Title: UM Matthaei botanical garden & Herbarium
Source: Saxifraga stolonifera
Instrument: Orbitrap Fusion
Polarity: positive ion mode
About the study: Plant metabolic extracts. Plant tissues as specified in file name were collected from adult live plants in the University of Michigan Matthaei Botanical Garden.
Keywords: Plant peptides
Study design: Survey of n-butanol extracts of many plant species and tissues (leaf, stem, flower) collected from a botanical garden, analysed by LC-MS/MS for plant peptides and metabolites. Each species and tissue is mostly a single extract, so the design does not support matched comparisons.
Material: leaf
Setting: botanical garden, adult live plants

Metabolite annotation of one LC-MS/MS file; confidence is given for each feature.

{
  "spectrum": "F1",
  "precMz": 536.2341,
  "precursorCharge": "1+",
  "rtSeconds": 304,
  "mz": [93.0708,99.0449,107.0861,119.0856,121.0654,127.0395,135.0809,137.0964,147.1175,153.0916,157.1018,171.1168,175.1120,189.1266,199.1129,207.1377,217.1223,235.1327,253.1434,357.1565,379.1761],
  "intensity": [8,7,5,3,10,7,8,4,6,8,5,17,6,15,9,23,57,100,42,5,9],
  "assignment": ["C7H9+","C5H7O2+","C8H11+","","C8H9O+","C6H7O3+","C9H11O+","C9H13O+","C11H15+","C9H13O2+","C12H13+","C13H15+","C12H15O+","","C14H15O+","C13H19O2+","C14H17O2+","C14H19O3+","C14H21O4+","","C20H27O7+"]
}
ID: Likely formula C23H34O13 ([M+NH4]+, ion C23H38NO13+). Confidence 0.98.

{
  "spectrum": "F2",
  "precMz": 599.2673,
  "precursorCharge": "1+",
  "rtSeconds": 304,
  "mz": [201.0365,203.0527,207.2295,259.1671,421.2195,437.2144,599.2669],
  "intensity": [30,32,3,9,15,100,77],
  "assignment": ["C6H10NaO6+","C6H12NaO6+","","C15H24NaO2+","C21H34NaO7+","C21H34NaO8+","C27H44NaO13+ precursor"]
}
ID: Likely formula C27H44O13 ([M+Na]+, ion C27H44NaO13+). Confidence 0.99.

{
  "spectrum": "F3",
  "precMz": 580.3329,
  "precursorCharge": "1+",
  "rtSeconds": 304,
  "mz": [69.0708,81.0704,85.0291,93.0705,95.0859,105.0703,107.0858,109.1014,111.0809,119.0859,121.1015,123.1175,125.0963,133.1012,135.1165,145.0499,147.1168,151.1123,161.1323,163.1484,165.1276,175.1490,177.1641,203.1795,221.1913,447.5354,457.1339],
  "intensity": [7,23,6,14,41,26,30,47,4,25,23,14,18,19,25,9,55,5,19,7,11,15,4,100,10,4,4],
  "assignment": ["C5H9+","C6H9+","C4H5O2+","C7H9+","C7H11+","C8H9+","C8H11+","C8H13+","C7H11O+","C9H11+","C9H13+","C9H15+","C8H13O+","C10H13+","C10H15+","C6H9O4+","C11H15+","C10H15O+","C12H17+","C12H19+","C11H17O+","C13H19+","C13H21+","C15H23+","C15H25O+","",""]
}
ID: Likely formula C27H46O12 ([M+NH4]+, ion C27H50NO12+). Confidence 0.99.

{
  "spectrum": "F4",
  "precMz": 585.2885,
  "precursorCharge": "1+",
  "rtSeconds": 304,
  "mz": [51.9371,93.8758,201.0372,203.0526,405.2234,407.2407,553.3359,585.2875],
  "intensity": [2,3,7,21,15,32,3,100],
  "assignment": ["","","C6H10NaO6+","C6H12NaO6+","","C21H36NaO6+","","C27H46NaO12+ precursor"]
}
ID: Likely formula C27H46O12 ([M+Na]+, ion C27H46NaO12+). Confidence 0.97.

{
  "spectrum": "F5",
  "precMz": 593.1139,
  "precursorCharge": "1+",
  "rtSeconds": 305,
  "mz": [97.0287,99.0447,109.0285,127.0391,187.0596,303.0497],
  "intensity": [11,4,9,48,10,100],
  "assignment": ["C5H5O2+","","C6H5O2+","C6H7O3+","C8H11O5+","C15H11O7+"]
}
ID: Composition C26H25O16+; not identified further. Class: Flavonoids. Confidence 1.00.

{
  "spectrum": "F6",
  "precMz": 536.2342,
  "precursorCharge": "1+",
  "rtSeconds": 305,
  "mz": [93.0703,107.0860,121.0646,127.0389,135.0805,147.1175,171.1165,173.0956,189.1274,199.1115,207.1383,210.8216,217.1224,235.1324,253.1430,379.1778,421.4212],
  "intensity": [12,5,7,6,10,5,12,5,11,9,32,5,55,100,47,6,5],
  "assignment": ["C7H9+","C8H11+","C8H9O+","C6H7O3+","C9H11O+","C11H15+","C13H15+","C12H13O+","C13H17O+","C14H15O+","C13H19O2+","","C14H17O2+","C14H19O3+","C14H21O4+","",""]
}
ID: Likely formula C23H34O13 ([M+NH4]+, ion C23H38NO13+). Confidence 0.98.

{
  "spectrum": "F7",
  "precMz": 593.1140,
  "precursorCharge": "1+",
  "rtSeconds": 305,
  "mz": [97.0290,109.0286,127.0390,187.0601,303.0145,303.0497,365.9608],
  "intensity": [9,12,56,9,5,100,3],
  "assignment": ["C5H5O2+","C6H5O2+","C6H7O3+","C8H11O5+","","C15H11O7+",""]
}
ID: Likely formula C26H24O16 ([M+H]+, ion C26H25O16+). Confidence 0.93.

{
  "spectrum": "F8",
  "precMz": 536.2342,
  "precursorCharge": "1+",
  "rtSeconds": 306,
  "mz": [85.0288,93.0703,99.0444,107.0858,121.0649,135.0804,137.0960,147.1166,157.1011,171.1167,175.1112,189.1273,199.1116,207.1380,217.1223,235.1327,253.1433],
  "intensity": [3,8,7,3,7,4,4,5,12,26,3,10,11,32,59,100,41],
  "assignment": ["","C7H9+","C5H7O2+","","C8H9O+","","","C11H15+","C12H13+","C13H15+","","C13H17O+","C14H15O+","C13H19O2+","C14H17O2+","C14H19O3+","C14H21O4+"]
}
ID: Likely formula C23H34O13 ([M+NH4]+, ion C23H38NO13+). Confidence 0.99.

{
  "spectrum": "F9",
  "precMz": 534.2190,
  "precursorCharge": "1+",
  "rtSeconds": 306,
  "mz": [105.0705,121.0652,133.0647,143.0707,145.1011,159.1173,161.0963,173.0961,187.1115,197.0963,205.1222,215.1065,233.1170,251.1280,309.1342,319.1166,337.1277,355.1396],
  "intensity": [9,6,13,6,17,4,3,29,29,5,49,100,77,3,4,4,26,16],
  "assignment": ["C8H9+","C8H9O+","C9H9O+","C7H11O3+","C11H13+","","","C12H13O+","C13H15O+","C14H13O+","C13H17O2+","C14H15O2+","C14H17O3+","","C16H21O6+","","C17H21O7+","C17H23O8+"]
}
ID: Likely formula C23H32O13 ([M+NH4]+, ion C23H36NO13+). Confidence 0.97.

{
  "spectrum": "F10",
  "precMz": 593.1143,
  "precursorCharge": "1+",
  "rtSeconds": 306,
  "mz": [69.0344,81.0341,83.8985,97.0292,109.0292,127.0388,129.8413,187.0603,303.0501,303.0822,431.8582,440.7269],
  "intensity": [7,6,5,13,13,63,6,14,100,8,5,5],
  "assignment": ["C4H5O+","C5H5O+","","C5H5O2+","C6H5O2+","C6H7O3+","","C8H11O5+","C15H11O7+","","",""]
}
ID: Likely formula C26H24O16 ([M+H]+, ion C26H25O16+). Class: Flavonoids. Confidence 0.92.

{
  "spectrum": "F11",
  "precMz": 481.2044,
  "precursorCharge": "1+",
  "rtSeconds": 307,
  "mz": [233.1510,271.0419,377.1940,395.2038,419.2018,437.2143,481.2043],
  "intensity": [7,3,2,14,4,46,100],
  "assignment": ["C13H22NaO2+","C9H12NaO8+","C19H30NaO6+","C19H32NaO7+","","C21H34NaO8+","C22H34NaO10+ precursor"]
}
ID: Likely formula C22H34O10 ([M+Na]+, ion C22H34NaO10+). Confidence 0.97.
Candidates for C22H34O10 [M+Na]+, with the chance of each: CC1=CC(=O)CC(C)(C)C1CCC(C)OC1OC(COC(=O)CC(=O)O)C(O)C(O)C1O, p=0.35; something else, p=0.65

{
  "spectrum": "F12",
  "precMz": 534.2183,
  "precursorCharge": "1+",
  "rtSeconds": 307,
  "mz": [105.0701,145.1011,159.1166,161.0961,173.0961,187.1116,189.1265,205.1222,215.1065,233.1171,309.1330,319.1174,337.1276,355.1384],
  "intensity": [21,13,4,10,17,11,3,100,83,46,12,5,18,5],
  "assignment": ["C8H9+","C11H13+","C12H15+","C11H13O+","C12H13O+","C13H15O+","","C13H17O2+","C14H15O2+","C14H17O3+","C16H21O6+","","","C17H23O8+"]
}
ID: Likely formula C23H32O13 ([M+NH4]+, ion C23H36NO13+). Confidence 0.95.

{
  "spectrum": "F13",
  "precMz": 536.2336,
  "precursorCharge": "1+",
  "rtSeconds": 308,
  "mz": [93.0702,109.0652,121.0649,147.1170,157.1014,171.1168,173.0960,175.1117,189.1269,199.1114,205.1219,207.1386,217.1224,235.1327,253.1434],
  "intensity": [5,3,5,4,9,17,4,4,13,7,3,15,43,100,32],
  "assignment": ["C7H9+","","C8H9O+","","C12H13+","C13H15+","","","C13H17O+","C14H15O+","","C13H19O2+","C14H17O2+","C14H19O3+","C14H21O4+"]
}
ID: Likely formula C23H34O13 ([M+NH4]+, ion C23H38NO13+). Confidence 0.98.

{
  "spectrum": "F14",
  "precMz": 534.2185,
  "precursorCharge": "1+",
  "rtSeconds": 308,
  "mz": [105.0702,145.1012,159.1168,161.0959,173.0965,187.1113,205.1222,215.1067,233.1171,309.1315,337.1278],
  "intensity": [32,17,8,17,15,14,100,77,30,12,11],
  "assignment": ["C8H9+","C11H13+","C12H15+","C11H13O+","C12H13O+","C13H15O+","C13H17O2+","C14H15O2+","C14H17O3+","","C17H21O7+"]
}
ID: Likely formula C23H32O13 ([M+NH4]+, ion C23H36NO13+). Confidence 0.94.

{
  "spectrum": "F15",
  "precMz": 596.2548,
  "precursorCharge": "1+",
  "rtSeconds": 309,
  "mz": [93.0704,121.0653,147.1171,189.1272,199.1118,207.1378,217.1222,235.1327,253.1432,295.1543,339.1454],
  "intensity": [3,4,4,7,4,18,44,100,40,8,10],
  "assignment": ["","C8H9O+","","C13H17O+","C14H15O+","C13H19O2+","C14H17O2+","C14H19O3+","C14H21O4+","C16H23O5+","C17H23O7+"]
}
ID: Likely formula C25H38O15 ([M+NH4]+, ion C25H42NO15+). Another ion of the same compound would help confirm this. Confidence 0.73.

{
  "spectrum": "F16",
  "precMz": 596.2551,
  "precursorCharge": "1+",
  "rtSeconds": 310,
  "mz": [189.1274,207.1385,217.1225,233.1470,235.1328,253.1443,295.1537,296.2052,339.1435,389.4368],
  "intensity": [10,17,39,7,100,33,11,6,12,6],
  "assignment": ["C13H17O+","C13H19O2+","C14H17O2+","","C14H19O3+","C14H21O4+","C16H23O5+","","C17H23O7+",""]
}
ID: Likely formula C25H38O15 ([M+NH4]+, ion C25H42NO15+). Another ion of the same compound would help confirm this. Confidence 0.73.

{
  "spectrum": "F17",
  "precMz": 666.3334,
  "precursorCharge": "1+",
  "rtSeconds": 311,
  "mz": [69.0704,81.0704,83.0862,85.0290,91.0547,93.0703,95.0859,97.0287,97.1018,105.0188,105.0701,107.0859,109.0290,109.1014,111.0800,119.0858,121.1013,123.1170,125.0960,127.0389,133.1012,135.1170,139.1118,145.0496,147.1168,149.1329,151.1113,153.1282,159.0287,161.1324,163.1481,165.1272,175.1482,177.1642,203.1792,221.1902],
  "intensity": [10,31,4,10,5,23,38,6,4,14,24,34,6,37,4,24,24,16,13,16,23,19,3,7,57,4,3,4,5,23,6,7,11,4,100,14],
  "assignment": ["C5H9+","C6H9+","","C4H5O2+","C7H7+","C7H9+","C7H11+","C5H5O2+","","C3H5O4+","C8H9+","C8H11+","C6H5O2+","C8H13+","","C9H11+","C9H13+","C9H15+","C8H13O+","C6H7O3+","C10H13+","C10H15+","","C6H9O4+","C11H15+","","","","C6H7O5+","C12H17+","C12H19+","C11H17O+","C13H19+","","C15H23+","C15H25O+"]
}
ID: Likely formula C30H48O15 ([M+NH4]+, ion C30H52NO15+). Confidence 0.97.

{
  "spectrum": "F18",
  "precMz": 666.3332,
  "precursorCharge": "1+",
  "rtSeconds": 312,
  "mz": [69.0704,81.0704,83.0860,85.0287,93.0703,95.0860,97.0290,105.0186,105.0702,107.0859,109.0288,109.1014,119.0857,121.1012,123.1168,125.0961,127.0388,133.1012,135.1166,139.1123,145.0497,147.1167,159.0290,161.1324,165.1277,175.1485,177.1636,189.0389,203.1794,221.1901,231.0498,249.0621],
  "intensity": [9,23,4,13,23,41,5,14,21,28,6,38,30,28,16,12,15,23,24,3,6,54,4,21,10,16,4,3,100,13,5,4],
  "assignment": ["C5H9+","C6H9+","C6H11+","C4H5O2+","C7H9+","C7H11+","C5H5O2+","C3H5O4+","C8H9+","C8H11+","C6H5O2+","C8H13+","C9H11+","C9H13+","C9H15+","C8H13O+","C6H7O3+","C10H13+","C10H15+","","C6H9O4+","C11H15+","C6H7O5+","C12H17+","C11H17O+","C13H19+","","","C15H23+","C15H25O+","C9H11O7+",""]
}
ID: Likely formula C30H48O15 ([M+NH4]+, ion C30H52NO15+). Confidence 0.98.
